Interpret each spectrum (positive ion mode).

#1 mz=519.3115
95.086 -> I=6 "C7H11+" / 121.101 -> I=6 "C9H13+" / 126.022 -> I=100 "C2H8NO3S+" / 159.117 -> I=10 "C12H15+" / 161.133 -> I=9 "C12H17+" / 173.133 -> I=5 "C13H17+" / 281.226 -> I=16 "C21H29+" / 305.226 -> I=9 / 323.237 -> I=24 / 324.240 -> I=8 / 341.247 -> I=9 "C23H33O2+" / 448.252 -> I=11 "C25H38NO4S+" / 466.262 -> I=34 "C25H40NO5S+" / 467.266 -> I=9
-> Likely formula C25H43NO7S ([M+NH4]+, ion C25H47N2O7S+). Likely class: Steroids and steroid derivatives. Estimated probability 0.75. Retention 183 s.
Ranked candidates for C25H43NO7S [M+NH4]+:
- CC(CC(=O)NCCS(=O)(=O)O)C1CCC2C3C(O)C(O)C4CC(O)CCC4(C)C3CCC12C (in silico) (0.10)
- CC(CC(=O)NCCS(=O)(=O)O)C1CCC2C3C(O)CC4CC(O)CCC4(C)C3CC(O)C12C (0.08)
- none of these (0.82)

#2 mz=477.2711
70.066 -> I=15 "C4H8N+" / 84.081 -> I=6 "C5H10N+" / 86.097 -> I=13 "C5H12N+" / 91.890 -> I=10 / 101.071 -> I=10 "C4H9N2O+" / 116.071 -> I=71 "C5H10NO2+" / 120.081 -> I=67 "C8H10N+" / 187.145 -> I=100 "C9H19N2O2+" / 188.148 -> I=11 / 215.139 -> I=54 "C10H19N2O3+" / 233.044 -> I=5 / 263.139 -> I=60 "C14H19N2O3+" / 264.142 -> I=9 / 374.167 -> I=5
-> Likely formula C24H36N4O6 ([M+H]+, ion C24H37N4O6+). Estimated probability 0.97. Retention 172 s.
Ranked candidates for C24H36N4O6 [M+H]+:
- CCC(C)C(NC(=O)C(N)C(C)O)C(=O)NC(Cc1ccccc1)C(=O)N1CCCC1C(=O)O (in silico) (0.19)
- CC(C)CC(NC(=O)C(N)C(C)O)C(=O)NC(Cc1ccccc1)C(=O)N1CCCC1C(=O)O (in silico) (0.03)
- none of these (0.78)

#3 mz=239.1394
82.065 -> I=10 "C5H8N+" / 84.081 -> I=29 "C5H10N+" / 89.060 -> I=36 / 133.086 -> I=17 / 134.097 -> I=100 "C9H12N+" / 135.100 -> I=11 / 148.112 -> I=32 "C10H14N+" / 175.123 -> I=82 "C11H15N2+" / 176.107 -> I=16 "C11H14NO+" / 176.127 -> I=12 / 193.134 -> I=11 "C11H17N2O+" / 197.129 -> I=42 "C10H17N2O2+" / 211.144 -> I=44 "C11H19N2O2+" / 239.139 -> I=31 "precursor"
-> Tentative composition C12H19N2O3+. Likely class: Carboxylic acids and derivatives. Estimated probability 0.82. Retention 138 s.
Ranked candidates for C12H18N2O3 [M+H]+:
- 2-amino-6-(2-formyl-5-methylpyrrol-1-yl)hexanoic acid, Cc1ccc(C=O)n1CCCCC(N)C(=O)O (in silico) (0.19)
- none of these (0.81)

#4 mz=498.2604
70.065 -> I=7 "C4H8N+" / 72.081 -> I=18 "C4H10N+" / 86.097 -> I=15 "C5H12N+" / 145.029 -> I=28 "C9H5O2+" / 163.182 -> I=6 / 177.055 -> I=100 "C10H9O3+" / 178.059 -> I=11 / 234.112 -> I=54 "C13H16NO3+" / 235.116 -> I=10 / 251.138 -> I=6 "C13H19N2O3+" / 304.202 -> I=11 "C17H26N3O2+" / 305.186 -> I=11 "C17H25N2O3+" / 322.212 -> I=25 "C17H28N3O3+" / 498.260 -> I=12 "precursor"
-> Likely formula C27H35N3O6 ([M+H]+, ion C27H36N3O6+). Likely class: Cinnamic acids and derivatives. Estimated probability 0.99. Retention 172 s.
Ranked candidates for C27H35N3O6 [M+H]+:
- COc1cc(C=CC(=O)NCCCN(CCCCN)C(=O)C=Cc2ccc(O)c(OC)c2)ccc1O (0.29)
- Di-feruloyl-spermidine, COc1cc(C=CC(=O)NCCCCNCCCNC(=O)C=Cc2ccc(O)c(OC)c2)ccc1O (0.17)
- COc1cc(C=CC(=O)NCCCCN(CCCN)C(=O)C=Cc2ccc(O)c(OC)c2)ccc1O (0.05)
- none of these (0.49)

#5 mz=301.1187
84.081 -> I=5 "C5H10N+" / 86.096 -> I=25 / 120.066 -> I=5 "C4H10NO3+" / 143.118 -> I=30 / 171.113 -> I=7 / 227.082 -> I=11 "C13H11N2O2+" / 227.118 -> I=14 "C14H15N2O+" / 240.090 -> I=7 / 243.113 -> I=9 "C14H15N2O2+" / 255.113 -> I=100 "C15H15N2O2+" / 256.116 -> I=16 / 283.108 -> I=5 "C16H15N2O3+" / 285.124 -> I=10 / 301.119 -> I=15 "precursor"
-> Likely formula C16H16N2O4 ([M+H]+, ion C16H17N2O4+). Estimated probability 0.89. Retention 158 s.

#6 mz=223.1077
58.066 -> I=3 "C3H8N+" / 112.112 -> I=4 / 113.964 -> I=4 / 120.081 -> I=100 "C8H10N+ phenylalanine immonium" / 121.084 -> I=11 / 137.965 -> I=3 / 155.975 -> I=8 / 165.055 -> I=3 "C9H9O3+" / 166.086 -> I=54 "C9H12NO2+ (*NC(Cc1ccccc1)C(=O)O)" / 167.090 -> I=4 / 177.102 -> I=19 "C10H13N2O+" / 177.957 -> I=6 / 200.973 -> I=8 / 223.107 -> I=3 "precursor"
-> [M+H]+, C11H14N2O3, NCC(=O)NC(Cc1ccccc1)C(=O)O, Glycyl-L-phenylalanine [level 2]. Compound class: Organic acids and derivatives > Carboxylic acids and derivatives. Retention 54 s.

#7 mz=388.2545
70.066 -> I=20 / 72.081 -> I=7 / 84.081 -> I=15 / 86.097 -> I=23 / 89.060 -> I=100 "C4H9O2+" / 110.072 -> I=6 / 116.071 -> I=28 / 120.081 -> I=7 / 133.086 -> I=52 "C6H13O3+" / 173.129 -> I=8 / 177.113 -> I=13 "C8H17O4+" / 195.092 -> I=10 / 201.125 -> I=6 / 371.228 -> I=10 "C16H35O9+"
-> Composition C16H38NO9+; not identified further. Likely class: Organooxygen compounds. Estimated probability 0.99. Retention 143 s.

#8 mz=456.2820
70.065 -> I=42 "C4H8N+" / 72.081 -> I=23 "C4H10N+" / 84.081 -> I=10 "C5H10N+" / 86.097 -> I=100 "C5H12N+" / 116.071 -> I=37 "C5H10NO2+" / 155.118 -> I=15 "C8H15N2O+" / 183.113 -> I=17 "C9H15N2O2+" / 200.140 -> I=92 "C9H18N3O2+" / 215.139 -> I=14 "C10H19N2O3+" / 228.134 -> I=56 "C10H18N3O3+" / 229.155 -> I=63 "C11H21N2O3+" / 230.159 -> I=10 / 293.150 -> I=10 "C15H21N2O4+" / 341.218 -> I=15 "C16H29N4O4+"
-> Likely formula C21H37N5O6 ([M+H]+, ion C21H38N5O6+). Estimated probability 0.97. Retention 163 s.

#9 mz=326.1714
70.065 -> I=46 "C4H8N+" / 72.081 -> I=11 "C4H10N+" / 84.045 -> I=8 "C4H6NO+" / 84.081 -> I=14 "C5H10N+" / 86.097 -> I=7 "C5H12N+" / 110.071 -> I=6 "C5H8N3+" / 116.071 -> I=100 "C5H10NO2+" / 117.074 -> I=6 / 130.087 -> I=11 "C6H12NO2+" / 155.118 -> I=10 "C8H15N2O+" / 156.081 -> I=6 "C11H10N+" / 183.113 -> I=30 "C9H15N2O2+" / 183.149 -> I=7 "C10H19N2O+" / 326.171 -> I=5 "precursor"
-> Composition C15H24N3O5+; not identified further. Likely class: Carboxylic acids and derivatives. Estimated probability 0.97. Retention 137 s.
Ranked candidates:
- Glu-Val-Pro, CC(C)C(NC(=O)C(N)CCC(=O)O)C(=O)N1CCCC1C(=O)O as [M+H-H2O]+ (0.10)
- CC(C)C(NC(=O)C1CCC(=O)N1)C(=O)N1CCCC1C(=O)O as [M+H]+ (in silico) (0.07)
- none of these (0.83)

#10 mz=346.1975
70.065 -> I=10 "C4H8N+" / 72.081 -> I=42 "C4H10N+" / 86.096 -> I=56 "C5H12N+" / 87.100 -> I=10 / 90.977 -> I=8 / 110.072 -> I=13 "C5H8N3+" / 116.071 -> I=14 "C5H10NO2+" / 132.102 -> I=10 "C6H14NO2+" / 187.108 -> I=42 "C8H15N2O3+" / 201.124 -> I=100 "C9H17N2O3+" / 229.118 -> I=10 "C10H17N2O4+" / 247.129 -> I=15 "C10H19N2O5+" / 311.103 -> I=7 / 329.113 -> I=22
-> Likely formula C15H27N3O6 ([M+H]+, ion C15H28N3O6+). Estimated probability 0.96. Retention 135 s.

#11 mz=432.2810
70.065 -> I=13 / 72.081 -> I=13 / 84.044 -> I=6 / 84.081 -> I=10 / 86.097 -> I=38 / 89.060 -> I=100 "C4H9O2+" / 116.071 -> I=8 / 133.086 -> I=60 "C6H13O3+" / 177.113 -> I=13 "C8H17O4+" / 258.806 -> I=6 / 319.946 -> I=6 / 357.682 -> I=6 / 380.232 -> I=6 / 416.495 -> I=5
-> Composition C18H42NO10+; not identified further. Likely class: Organooxygen compounds. Estimated probability 1.00. Retention 150 s.

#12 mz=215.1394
62.060 -> I=14 "C2H8NO+" / 67.055 -> I=9 "C5H7+" / 72.081 -> I=8 "C4H10N+" / 80.948 -> I=42 / 100.112 -> I=8 "C6H14N+" / 109.101 -> I=25 "C8H13+" / 123.081 -> I=8 "C8H11O+" / 137.097 -> I=27 "C9H13O+" / 154.123 -> I=100 "C9H16NO+" / 155.126 -> I=7 / 172.133 -> I=42 "C9H18NO2+" / 187.123 -> I=11 / 198.149 -> I=10 / 199.133 -> I=7
-> Composition C10H19N2O3+; not identified further. May be an in-source fragment. Estimated probability 1.00. Retention 154 s.

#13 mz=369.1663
70.065 -> I=6 "C4H8N+" / 84.081 -> I=10 "C5H10N+" / 91.889 -> I=3 / 99.915 -> I=2 / 120.081 -> I=2 / 129.102 -> I=12 "C6H13N2O+" / 136.076 -> I=5 "C8H10NO+" / 177.055 -> I=5 "C10H9O3+" / 181.050 -> I=100 "C9H9O4+" / 182.053 -> I=11 / 189.124 -> I=12 "C8H17N2O3+" / 264.123 -> I=5 "C14H18NO4+" / 298.333 -> I=2 / 335.150 -> I=2
-> Likely formula C17H24N2O7 ([M+H]+, ion C17H25N2O7+). Likely class: Carboxylic acids and derivatives. Estimated probability 0.98. Retention 152 s.
Ranked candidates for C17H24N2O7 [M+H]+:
- COc1cc(C(=O)NCCCCC(NC(C)=O)C(=O)O)cc(OC)c1O (in silico) (0.21)
- none of these (0.79)

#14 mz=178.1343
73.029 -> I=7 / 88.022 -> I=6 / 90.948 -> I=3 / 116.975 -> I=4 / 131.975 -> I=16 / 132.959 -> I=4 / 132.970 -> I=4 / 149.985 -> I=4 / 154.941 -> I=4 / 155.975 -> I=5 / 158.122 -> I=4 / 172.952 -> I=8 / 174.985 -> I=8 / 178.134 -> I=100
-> Not annotated. Retention 74 s.

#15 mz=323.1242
70.029 -> I=15 "C3H4NO+" / 70.065 -> I=4 "C4H8N+" / 84.081 -> I=8 "C5H10N+" / 86.097 -> I=6 "C5H12N+" / 88.039 -> I=17 "C3H6NO2+" / 91.890 -> I=5 / 120.081 -> I=100 "C8H10N+" / 121.084 -> I=6 / 130.050 -> I=8 "C5H8NO3+" / 158.045 -> I=14 "C6H8NO4+" / 166.087 -> I=39 "C9H12NO2+" / 167.194 -> I=4 / 235.108 -> I=9 "C12H15N2O3+" / 310.990 -> I=4
-> Likely formula C15H18N2O6 ([M+H]+, ion C15H19N2O6+). Likely class: Carboxylic acids and derivatives. Estimated probability 0.98. Retention 150 s.
Ranked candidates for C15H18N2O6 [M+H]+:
- CC(=O)NC(CC(=O)O)C(=O)NC(Cc1ccccc1)C(=O)O (in silico) (0.21)
- none of these (0.79)

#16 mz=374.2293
70.065 -> I=8 "C4H8N+" / 84.081 -> I=4 / 86.097 -> I=32 "C5H12N+" / 102.055 -> I=11 "C4H8NO2+" / 116.071 -> I=8 "C5H10NO2+" / 120.081 -> I=4 / 128.107 -> I=4 / 155.118 -> I=6 "C8H15N2O+" / 170.118 -> I=21 "C9H16NO2+" / 215.139 -> I=100 "C10H19N2O3+" / 216.143 -> I=10 / 233.165 -> I=5 "C14H21N2O+" / 243.134 -> I=8 "C11H19N2O4+" / 315.035 -> I=3
-> Likely formula C17H31N3O6 ([M+H]+, ion C17H32N3O6+). Likely class: Polypeptides. Estimated probability 0.94. Retention 166 s.

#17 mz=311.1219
70.065 -> I=12 "C4H8N+" / 84.081 -> I=11 "C5H10N+" / 86.097 -> I=9 "C5H12N+" / 105.034 -> I=10 "C7H5O+" / 116.071 -> I=8 "C5H10NO2+" / 116.904 -> I=8 / 154.084 -> I=24 "C6H13NNaO2+" / 180.027 -> I=51 "C6H7NNaO4+" / 198.038 -> I=55 "C6H9NNaO5+" / 206.949 -> I=8 / 268.117 -> I=8 / 269.111 -> I=8 "C10H18N2NaO5+" / 304.082 -> I=8 / 311.122 -> I=100 "precursor"
-> Likely formula C12H20N2O6 ([M+Na]+, ion C12H20N2NaO6+). Likely class: Carboxylic acids and derivatives. Estimated probability 0.96. Retention 131 s.

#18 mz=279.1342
70.066 -> I=20 "C4H8N+" / 72.081 -> I=6 "C4H10N+" / 80.948 -> I=6 / 84.081 -> I=7 "C5H10N+" / 86.097 -> I=8 "C5H12N+" / 116.071 -> I=82 "C5H10NO2+" / 120.081 -> I=32 "C8H10N+" / 132.066 -> I=15 / 136.076 -> I=100 "C8H10NO+" / 137.079 -> I=9 / 149.024 -> I=13 "C8H5O3+" / 235.144 -> I=12 / 262.109 -> I=4 "C14H16NO4+" / 279.134 -> I=13 "precursor"
-> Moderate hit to tyrosyl-proline, c1cc(CC(N)C(=O)N2CCCC2C(=O)O)ccc1O; C14H18N2O4 as [M+H]+. The formula is firmer than the structure. Class: Organic acids and derivatives > Carboxylic acids and derivatives. Retention 41 s.

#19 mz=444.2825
70.065 -> I=17 "C4H8N+" / 72.081 -> I=12 "C4H10N+" / 86.097 -> I=100 "C5H12N+" / 87.100 -> I=7 / 89.071 -> I=29 "C3H9N2O+" / 102.055 -> I=8 "C4H8NO2+" / 128.071 -> I=10 "C6H10NO2+" / 136.076 -> I=6 "C8H10NO+" / 157.134 -> I=11 "C8H17N2O+" / 166.050 -> I=7 "C8H8NO3+" / 183.077 -> I=24 "C8H11N2O3+" / 200.103 -> I=52 "C8H14N3O3+" / 215.140 -> I=7 "C10H19N2O3+" / 245.186 -> I=14 "C12H25N2O3+"
-> Likely formula C20H37N5O6 ([M+H]+, ion C20H38N5O6+). Estimated probability 0.95. Retention 150 s.
Ranked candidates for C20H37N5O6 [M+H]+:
- CC(C)CC(NC(=O)C(CC(C)C)NC(=O)C(CCC(N)=O)NC(=O)C(C)N)C(=O)O (in silico) (0.07)
- CCC(C)C(NC(=O)C(CC(C)C)NC(=O)C(CCC(N)=O)NC(=O)C(C)N)C(=O)O (in silico) (0.03)
- none of these (0.90)

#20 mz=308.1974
60.045 -> I=10 "C2H6NO+" / 70.066 -> I=9 "C4H8N+" / 78.917 -> I=6 / 84.045 -> I=5 "C4H6NO+" / 84.081 -> I=66 "C5H10N+" / 86.097 -> I=6 "C5H12N+" / 108.925 -> I=6 / 126.092 -> I=15 "C7H12NO+" / 130.086 -> I=26 "C6H12NO2+" / 137.108 -> I=21 "C8H13N2+" / 179.035 -> I=6 / 283.343 -> I=5 / 291.243 -> I=5 / 308.197 -> I=100 "precursor"
-> Composition C16H26N3O3+; not identified further. Likely class: Carboxylic acids and derivatives. Estimated probability 1.00. Retention 42 s.
Ranked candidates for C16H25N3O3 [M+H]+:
- CC(=O)NC(CCCCn1c(C)nc2c1CCCC2)C(=O)O (in silico) (0.09)
- CC(=O)NC(CCCCn1ccnc1C1CCCC1)C(=O)O (in silico) (0.04)
- none of these (0.87)

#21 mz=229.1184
55.055 -> I=4 "C4H7+" / 70.065 -> I=25 "C4H8N+ pyrrolinium (proline/pyrrolidine immonium)" / 72.081 -> I=80 "C4H10N+ valine immonium" / 84.045 -> I=52 "C4H6NO+ (*C1CCC(=O)N1)" / 86.097 -> I=69 "C5H12N+" / 116.071 -> I=100 "C5H10NO2+" / 118.086 -> I=47 "C5H12NO2+" / 119.090 -> I=3 / 138.092 -> I=7 "C8H12NO+" / 155.118 -> I=9 "C8H15N2O+" / 183.113 -> I=69 "C9H15N2O2+" / 184.117 -> I=8 / 211.108 -> I=4 "C10H15N2O3+" / 229.119 -> I=7 "precursor"
-> Pyroglutamylvaline, C10H16N2O4, [M+H]+, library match (level 2). SMILES CC(C)C(NC(=O)C1CCC(=O)N1)C(=O)O. Retention 56 s.

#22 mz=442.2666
70.065 -> I=78 "C4H8N+" / 72.081 -> I=21 "C4H10N+" / 84.081 -> I=8 "C5H10N+" / 86.096 -> I=14 "C5H12N+" / 110.072 -> I=4 / 116.071 -> I=6 "C5H10NO2+" / 127.087 -> I=5 "C6H11N2O+" / 136.076 -> I=3 / 141.103 -> I=6 "C7H13N2O+" / 186.124 -> I=24 "C8H16N3O2+" / 215.140 -> I=8 "C10H19N2O3+" / 229.155 -> I=100 "C11H21N2O3+" / 230.158 -> I=14 / 317.675 -> I=4
-> Likely formula C20H35N5O6 ([M+H]+, ion C20H36N5O6+). Estimated probability 0.98. Retention 145 s.
Ranked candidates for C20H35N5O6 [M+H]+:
- CCC(C)C(NC(=O)C1CCCN1C(=O)C(NC(=O)C(N)CC(N)=O)C(C)C)C(=O)O (in silico) (0.10)
- CC(C)CC(NC(=O)C1CCCN1C(=O)C(NC(=O)C(N)CC(N)=O)C(C)C)C(=O)O (in silico) (0.05)
- none of these (0.85)

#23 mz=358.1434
70.065 -> I=43 "C4H8N+" / 86.097 -> I=29 "C5H12N+" / 116.071 -> I=100 "C5H10NO2+" / 117.074 -> I=4 / 120.081 -> I=9 "C8H10N+" / 143.118 -> I=7 "C7H15N2O+" / 167.082 -> I=31 "C8H11N2O2+" / 189.124 -> I=4 "C8H17N2O3+" / 201.124 -> I=8 "C9H17N2O3+" / 215.085 -> I=4 "C9H15N2O2S+" / 215.139 -> I=5 "C10H19N2O3+" / 217.133 -> I=15 "C13H17N2O+" / 245.129 -> I=5 "C14H17N2O2+" / 247.129 -> I=7 "C10H19N2O5+"
-> Likely formula C15H23N3O5S ([M+H]+, ion C15H24N3O5S+). Estimated probability 0.91. Retention 145 s.
Ranked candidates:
- CSCCC(NC(=O)C1CCC(=O)N1)C(=O)N1CCCC1C(=O)O as [M+H]+ (in silico) (0.20)
- Glu-Met-Pro, CSCCC(NC(=O)C(N)CCC(=O)O)C(=O)N1CCCC1C(=O)O as [M+H-H2O]+ (0.05)
- none of these (0.75)

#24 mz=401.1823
99.092 -> I=6 "C5H11N2+" / 127.087 -> I=22 "C6H11N2O+" / 129.050 -> I=4 / 129.055 -> I=6 "C6H9O3+" / 130.065 -> I=4 "C9H8N+" / 146.061 -> I=12 "C9H8NO+" / 155.082 -> I=6 "C7H11N2O2+" / 159.092 -> I=100 "C10H11N2+" / 187.088 -> I=7 "C11H11N2O+" / 188.071 -> I=65 "C11H10NO2+" / 189.075 -> I=9 / 197.092 -> I=34 "C9H13N2O3+" / 205.097 -> I=27 "C11H13N2O2+" / 254.000 -> I=5
-> Likely formula C20H24N4O5 ([M+H]+, ion C20H25N4O5+). Likely class: Carboxylic acids and derivatives. Estimated probability 0.93. Retention 183 s.
Ranked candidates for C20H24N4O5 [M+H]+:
- CC(C)C1N=C(O)C(CC(=O)NC(Cc2c[nH]c3ccccc23)C(=O)O)N=C1O (in silico) (0.06)
- CC=C(NC(=O)C(C)NC(C)=O)C(=O)NC(Cc1c[nH]c2ccccc12)C(=O)O (in silico) (0.04)
- none of these (0.90)

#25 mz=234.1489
59.050 -> I=7 "C3H7O+" / 80.930 -> I=5 / 88.902 -> I=5 / 91.889 -> I=13 / 97.017 -> I=5 / 113.954 -> I=5 / 120.081 -> I=6 "C8H10N+" / 148.076 -> I=24 "C9H10NO+" / 176.107 -> I=24 "C11H14NO+" / 192.139 -> I=32 "C12H18NO+" / 194.975 -> I=5 / 216.139 -> I=22 "C14H18NO+" / 217.122 -> I=6 "C14H17O2+" / 234.149 -> I=100 "precursor"
-> Composition C14H20NO2+; not identified further. Estimated probability 0.99. Retention 181 s.

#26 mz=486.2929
60.045 -> I=3 / 70.065 -> I=51 "C4H8N+" / 71.069 -> I=3 / 72.081 -> I=6 "C4H10N+" / 86.097 -> I=20 "C5H12N+" / 157.097 -> I=19 "C7H13N2O2+" / 157.134 -> I=10 "C8H17N2O+" / 167.118 -> I=3 / 185.092 -> I=17 "C8H13N2O3+" / 185.129 -> I=13 "C9H17N2O2+" / 215.139 -> I=100 "C10H19N2O3+" / 216.143 -> I=11 / 284.160 -> I=7 "C13H22N3O4+" / 302.171 -> I=21 "C13H24N3O5+"
-> Likely formula C22H39N5O7 ([M+H]+, ion C22H40N5O7+). Estimated probability 1.00. Retention 140 s.
Ranked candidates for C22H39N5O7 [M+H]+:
- CC(C)CC(NC(=O)C(C)N)C(=O)NC(CO)C(=O)N1CCCC1C(=O)NC(C(=O)O)C(C)C (in silico) (0.06)
- CC(C)CC(N)C(=O)NC(C)C(=O)NC(CO)C(=O)N1CCCC1C(=O)NC(C(=O)O)C(C)C (in silico) (0.06)
- none of these (0.88)

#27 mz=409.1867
63.919 -> I=2 / 67.083 -> I=2 / 85.069 -> I=2 / 120.842 -> I=3 / 146.060 -> I=14 "C9H8NO+" / 150.895 -> I=3 / 188.071 -> I=100 "C11H10NO2+" / 189.074 -> I=12 / 190.124 -> I=3 / 205.097 -> I=22 "C11H13N2O2+" / 206.101 -> I=3 / 226.921 -> I=3 / 351.417 -> I=3
-> Composition C22H25N4O4+; not identified further. Likely class: Indoles and derivatives. Estimated probability 0.99. Retention 63 s.
Ranked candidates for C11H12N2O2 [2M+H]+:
- Tryptophan, NC(Cc1c[nH]c2ccccc12)C(=O)O (0.30)
- none of these (0.70)

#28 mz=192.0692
56.050 -> I=45 "C3H6N+" / 61.011 -> I=26 "C2H5S+" / 98.060 -> I=61 "C5H8NO+" / 104.053 -> I=100 "C4H10NS+" / 119.049 -> I=19 / 128.020 -> I=23 / 133.032 -> I=37 "C5H9O2S+" / 141.971 -> I=11 / 144.066 -> I=97 "C6H10NO3+" / 146.064 -> I=16 "C6H12NOS+" / 150.059 -> I=54 "C5H12NO2S+" / 170.973 -> I=19 / 174.953 -> I=12 / 192.066 -> I=10
-> Level 3: C7H13NO3S | [M+H]+ | N-acetyl-dl-methionine or isomer | CSCCC(N=C(C)O)C(=O)O The isomer CCCC(=O)NC(CS)C(=O)O fits about as well. Belongs to Organic acids and derivatives / Carboxylic acids and derivatives. Retention 67 s.

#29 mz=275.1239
70.029 -> I=18 "C3H4NO+" / 72.081 -> I=100 "C4H10N+" / 80.948 -> I=10 / 84.081 -> I=7 "C5H10N+" / 88.039 -> I=23 "C3H6NO2+" / 116.070 -> I=8 "C5H10NO2+" / 118.086 -> I=31 "C5H12NO2+" / 129.103 -> I=9 "C6H13N2O+" / 130.050 -> I=10 "C5H8NO3+" / 158.045 -> I=14 "C6H8NO4+" / 164.931 -> I=8 / 187.108 -> I=17 "C8H15N2O3+" / 229.118 -> I=8 "C10H17N2O4+" / 233.114 -> I=15 "C9H17N2O5+"
-> Likely formula C11H18N2O6 ([M+H]+, ion C11H19N2O6+). Likely class: Carboxylic acids and derivatives. Estimated probability 0.98. Retention 53 s.

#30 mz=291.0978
72.081 -> I=42 "C4H10N+" / 130.065 -> I=84 "C9H8N+" / 146.060 -> I=14 "C9H8NO+" / 147.045 -> I=33 "C9H7O2+" / 159.092 -> I=82 "C10H11N2+" / 170.060 -> I=25 "C11H8NO+" / 184.076 -> I=43 "C12H10NO+" / 185.071 -> I=27 "C11H9N2O+" / 188.071 -> I=59 "C11H10NO2+" / 201.103 -> I=29 "C12H13N2O+" / 204.102 -> I=69 "C12H14NO2+" / 227.082 -> I=75 "C13H11N2O2+" / 245.092 -> I=100 "C13H13N2O3+" / 275.176 -> I=21
-> Formula C14H14N2O5 ([M+H]+), rings plus double bonds: 9. No structure assigned. Retention 168 s.

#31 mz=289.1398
70.029 -> I=10 "C3H4NO+" / 72.081 -> I=5 "C4H10N+" / 86.097 -> I=100 "C5H12N+" / 88.039 -> I=15 "C3H6NO2+" / 90.977 -> I=6 / 102.055 -> I=5 "C4H8NO2+" / 130.050 -> I=6 "C5H8NO3+" / 132.102 -> I=21 "C6H14NO2+" / 143.118 -> I=4 "C7H15N2O+" / 155.118 -> I=5 "C8H15N2O+" / 158.045 -> I=12 "C6H8NO4+" / 201.124 -> I=16 "C9H17N2O3+" / 225.123 -> I=5 "C11H17N2O3+" / 247.129 -> I=6 "C10H19N2O5+"
-> Likely formula C12H20N2O6 ([M+H]+, ion C12H21N2O6+). Estimated probability 0.99. Retention 125 s.

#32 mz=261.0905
56.050 -> I=20 / 84.045 -> I=79 "C4H6NO+ (*C1CCC(=O)N1)" / 84.081 -> I=9 "C5H10N+" / 86.097 -> I=61 "C5H12N+" / 104.053 -> I=24 "C4H10NS+" / 122.061 -> I=7 "C7H8NO+" / 130.050 -> I=21 "C5H8NO3+" / 132.102 -> I=24 "C6H14NO2+" / 133.032 -> I=25 "C5H9O2S+ (*C(CCSC)C(=O)O)" / 150.059 -> I=86 "C5H12NO2S+ (*NC(CCSC)C(=O)O)" / 164.931 -> I=9 / 167.082 -> I=100 "C8H11N2O2+" / 198.113 -> I=9 "C10H16NO3+" / 213.087 -> I=56 "C9H13N2O4+"
-> [M+H]+ of PyroGlu-Met (C10H16N2O4S); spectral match. CSCCC(NC(=O)C1CCC(=O)N1)C(=O)O. Retention 65 s.

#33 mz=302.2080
70.065 -> I=100 "C4H8N+" / 72.081 -> I=29 "C4H10N+" / 84.081 -> I=15 "C5H10N+" / 86.097 -> I=94 "C5H12N+" / 91.890 -> I=12 / 116.071 -> I=9 "C5H10NO2+" / 130.066 -> I=11 "C9H8N+" / 143.118 -> I=36 "C7H15N2O+" / 152.057 -> I=9 / 157.134 -> I=79 "C8H17N2O+" / 171.113 -> I=10 "C8H15N2O2+" / 185.129 -> I=24 "C9H17N2O2+" / 195.092 -> I=48 / 285.124 -> I=50
-> Likely formula C14H27N3O4 ([M+H]+, ion C14H28N3O4+). Estimated probability 0.92. Retention 131 s.

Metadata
Sample origin: Mus musculus
Instrument: Q Exactive
Material: feces
Treatment: mono-colonized with Klebsiella sp
Dataset: Mono-Colonized GF Reporter Mice
Accession: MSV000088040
